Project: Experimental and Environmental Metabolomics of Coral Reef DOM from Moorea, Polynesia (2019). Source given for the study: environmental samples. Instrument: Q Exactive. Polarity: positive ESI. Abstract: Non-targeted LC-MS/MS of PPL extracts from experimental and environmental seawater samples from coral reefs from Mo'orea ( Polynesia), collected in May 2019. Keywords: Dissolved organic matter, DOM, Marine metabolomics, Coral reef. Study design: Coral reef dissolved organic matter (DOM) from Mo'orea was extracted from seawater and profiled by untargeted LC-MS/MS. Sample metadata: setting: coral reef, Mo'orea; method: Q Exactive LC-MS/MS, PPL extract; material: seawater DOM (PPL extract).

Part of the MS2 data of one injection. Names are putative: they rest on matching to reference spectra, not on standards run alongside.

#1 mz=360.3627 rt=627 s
(360.3627 100) [C25H46N+ precursor];(268.3000 18) [C18H38N+];(163.0754 1);(135.1168 1);(123.1169 1);(121.1010 1);(119.0854 1);(109.1014 1);(107.0856 1);(105.0336 1);(95.0855 1) [C7H11+];(91.0543 29) [C7H7+];(81.0701 1)
Best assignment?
Ion formula C25H46N+; adduct and structure open. Likely class: Benzene and substituted derivatives. Confidence 1.00.

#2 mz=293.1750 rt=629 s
(261.1487 68) [C16H21O3+];(243.2108 13);(237.1119 6) [C13H17O4+];(233.1537 83) [C15H21O2+];(219.1381 26) [C14H19O2+];(191.1066 21) [C12H15O2+];(177.0909 4) [C11H13O2+];(161.1326 4);(147.1169 5) [C11H15+];(145.1013 4);(137.0598 5) [C8H9O2+];(135.1168 5) [C10H15+];(133.1012 4) [C10H13+];(129.0546 77) [C6H9O3+];(127.0389 4) [C6H7O3+];(121.1011 5) [C9H13+];(119.0855 4);(109.1012 4);(107.0855 5) [C8H11+];(101.0597 100) [C5H9O2+];(95.0855 5) [C7H11+];(81.0701 5) [C6H9+]
Which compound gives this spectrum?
Likely formula C17H24O4 ([M+H]+, ion C17H25O4+). Confidence 0.97.
Chance of each structure for C17H24O4 [M+H]+: COC(=O)CCCC(=O)c1cc(C(C)C)c(OC)cc1C 11%; methyl 5-(4-ethoxy-2,3,6-trimethylphenyl)-5-oxopentanoate, CCOc1cc(C)c(C(=O)CCCC(=O)OC)c(C)c1C 6%; not listed 83%

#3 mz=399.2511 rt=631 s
(381.2458 3);(304.2353 3);(299.1623 38) [C12H28O6P+];(296.2949 16);(243.0995 4) [C8H20O6P+];(199.0731 100) [C6H16O5P+];(191.1071 3);(157.1013 3);(145.1010 3);(143.0106 15) [C2H8O5P+];(135.1166 3);(125.0001 5) [C2H6O4P+];(121.1012 4);(119.0856 3);(109.1012 5);(107.0855 4);(101.0962 25) [C6H13O+];(98.9843 16) [H4O4P+];(95.0856 6);(93.0699 4);(83.0857 25) [C6H11+];(81.0702 4)
Identity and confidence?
Tentative: Tri(butoxyethyl)phosphate (C18H39O7P, [M+H]+), CCCCOCCOP(=O)(OCCOCCCC)OCCOCCCC, or a close isomer. Class: Organic phosphoric acids and derivatives.

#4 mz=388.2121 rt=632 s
(370.3491 4);(339.2165 4);(307.1900 9) [C18H27O4+];(289.1806 5) [C18H25O3+];(285.1704 7) [C15H25O5+];(257.1544 6) [C17H21O2+];(163.0755 100) [C10H11O2+];(149.1329 5) [C11H17+];(147.1168 4);(135.1171 6) [C10H15+];(133.1013 5) [C10H13+];(131.0861 4) [C10H11+];(123.1170 6) [C9H15+];(121.1013 6) [C9H13+];(109.1013 11) [C8H13+];(107.0857 9) [C8H11+];(105.0336 34) [C7H5O+];(101.0597 7) [C5H9O2+];(95.0855 14) [C7H11+];(93.0699 6) [C7H9+];(83.0856 6) [C6H11+];(81.0702 12) [C6H9+]
Annotation?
Ion formula C22H30NO5+; adduct and structure open. Confidence 0.98.

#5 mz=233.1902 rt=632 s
(233.1903 100) [C16H25O+ precursor];(215.1797 2) [C16H23+];(215.1432 2);(191.1436 3) [C13H19O+];(187.1483 2) [C14H19+];(177.1277 4) [C12H17O+];(173.1327 3) [C13H17+];(163.1119 14) [C11H15O+];(162.1040 12) [C11H14O+•];(159.1167 4) [C12H15+];(149.0963 2) [C10H13O+];(145.1009 3) [C11H13+];(137.0961 2) [C9H13O+];(135.1168 2) [C10H15+];(135.0805 6) [C9H11O+];(131.0858 3) [C10H11+];(121.1011 2) [C9H13+];(119.0858 3) [C9H11+];(107.0858 2) [C8H11+];(105.0698 2) [C8H9+];(95.0853 2) [C7H11+];(93.0700 2) [C7H9+]
What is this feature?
Ion formula C16H25O+; adduct and structure open. Confidence 1.00.

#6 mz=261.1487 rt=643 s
(261.1488 88) [C16H21O3+ precursor];(243.1741 6);(233.1538 100) [C15H21O2+];(215.1798 4);(204.1150 5);(201.1635 4);(201.1276 5) [C14H17O+];(191.1067 33) [C12H15O2+];(187.1478 4);(159.1168 6) [C12H15+];(147.1170 4) [C11H15+];(145.1013 5) [C11H13+];(119.0857 4) [C9H11+];(117.0543 7) [C5H9O3+];(109.0648 4) [C7H9O+];(107.0855 6) [C8H11+];(105.0700 5) [C8H9+];(95.0855 6) [C7H11+];(93.0698 5) [C7H9+];(85.1014 26) [C6H13+];(83.0856 5) [C6H11+];(81.0702 5) [C6H9+]
What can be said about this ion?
Ion formula C16H21O3+; adduct and structure open. Confidence 0.99.

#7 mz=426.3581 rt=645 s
(385.1792 5);(363.2901 52) [C23H39O3+];(349.2755 5);(331.2635 100) [C22H35O2+];(303.2686 20);(191.1427 3);(179.1434 3);(175.1473 3);(165.1264 3);(161.1317 3);(135.1158 3);(133.1008 4) [C10H13+];(123.0795 3);(121.1012 3);(119.0858 4) [C9H11+];(109.1014 4);(107.0856 4);(105.0689 3);(95.0845 6);(93.0689 3);(89.0588 3);(81.0691 4) [C6H9+]
Annotation?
Likely formula C25H44O4 ([M+NH4]+, ion C25H48NO4+). Confidence 0.95.

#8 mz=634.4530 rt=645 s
(634.4540 4) [C33H64NO10+ precursor];(617.4268 8) [C33H61O10+];(491.2851 4) [C24H43O10+];(335.2582 6) [C21H35O3+];(291.2321 34) [C19H31O2+];(247.2058 28) [C17H27O+];(209.1174 5) [C12H17O3+];(191.1069 4) [C12H15O2+];(177.1124 18) [C8H17O4+];(175.0967 3) [C8H15O4+];(165.0912 13) [C10H13O2+];(163.1120 5) [C11H15O+];(149.0963 9) [C10H13O+];(147.0806 12) [C10H11O+];(135.0805 4) [C9H11O+];(133.0860 69) [C6H13O3+];(131.0704 6) [C6H11O3+];(121.0649 22) [C8H9O+];(93.0701 3) [C7H9+];(89.0598 100) [C4H9O2+];(87.0442 19) [C4H7O2+];(85.1013 20) [C6H13+]
Best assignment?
Neutral formula C33H60O10 ([M+NH4]+); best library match Nonoxynol-9, SMILES CCCCCCCCCc1ccc(OCCOCCOCCOCCOCCOCCOCCOCCOCCO)cc1. Regioisomers cannot be ruled out by MS2.

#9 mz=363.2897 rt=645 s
(363.2895 27) [C23H39O3+ precursor];(345.2445 6);(331.2635 100) [C22H35O2+];(303.2685 34) [C21H35O+];(195.1230 15);(191.1433 6) [C13H19O+];(175.1485 5) [C13H19+];(165.1278 5) [C11H17O+];(161.1327 5) [C12H17+];(159.1172 7) [C12H15+];(135.1169 6) [C10H15+];(133.1011 7) [C10H13+];(133.0861 16);(123.0805 6) [C8H11O+];(121.1011 7) [C9H13+];(119.0857 8) [C9H11+];(109.1013 5) [C8H13+];(107.0856 7) [C8H11+];(95.0856 9) [C7H11+];(89.0598 30);(85.1014 12) [C6H13+];(81.0701 6) [C6H9+]
Which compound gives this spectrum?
Ion formula C23H39O3+; adduct and structure open. Confidence 0.94.

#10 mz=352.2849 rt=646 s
(307.2277 23) [C19H31O3+];(275.2006 100) [C18H27O2+];(257.1898 3);(247.2056 60) [C17H27O+];(229.1952 17);(191.1429 6) [C13H19O+];(187.1480 2);(179.1430 3);(173.1325 10) [C13H17+];(159.1169 7) [C12H15+]
What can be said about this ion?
Ion formula C21H38NO3+; adduct and structure open. Confidence 0.98.

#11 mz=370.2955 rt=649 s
(227.1279 100) [C12H19O4+];(209.1174 5);(183.1019 3);(165.0911 59) [C10H13O2+];(147.0805 5) [C10H11O+];(139.0754 8) [C8H11O2+];(133.0860 21);(121.0648 80) [C8H9O+];(118.0863 11);(95.0492 4) [C6H7O+];(93.0699 10) [C7H9+];(91.0543 2);(89.0598 30);(85.1013 23) [C6H13+]
Identity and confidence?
Ion formula C21H40NO4+; adduct and structure open. Likely class: Phenol ethers. Confidence 1.00.

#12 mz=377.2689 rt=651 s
(377.2664 9) [C23H37O4+ precursor];(345.2426 12) [C22H33O3+];(293.2110 3);(261.1852 100) [C17H25O2+];(231.1592 6) [C12H23O4+];(203.1432 3);(193.1223 3);(191.1067 11) [C12H15O2+];(163.1118 2);(153.1276 4) [C10H17O+];(151.0754 2);(149.0598 2);(135.1169 7) [C10H15+];(119.0162 5);(109.0648 3);(107.0856 4);(105.0006 3);(97.0648 2);(95.0856 3);(93.0699 3);(85.0650 12) [C5H9O+];(81.0702 3)
Identity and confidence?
Ion formula C23H37O4+; adduct and structure open. Confidence 0.99.
